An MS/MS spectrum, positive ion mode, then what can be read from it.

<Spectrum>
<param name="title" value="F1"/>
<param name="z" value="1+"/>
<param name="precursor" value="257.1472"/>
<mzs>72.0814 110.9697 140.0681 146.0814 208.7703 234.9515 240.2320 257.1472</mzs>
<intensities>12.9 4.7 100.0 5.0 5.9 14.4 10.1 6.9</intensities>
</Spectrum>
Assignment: The ion is C10H22N2NaO4+. Likely class: Carboxylic acids and derivatives. tR 2.8 min.

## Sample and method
Acquired on: Q Exactive
Run type: blank
Method: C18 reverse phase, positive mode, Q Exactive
Study: ONR Primary - Stool and Plasma
Repository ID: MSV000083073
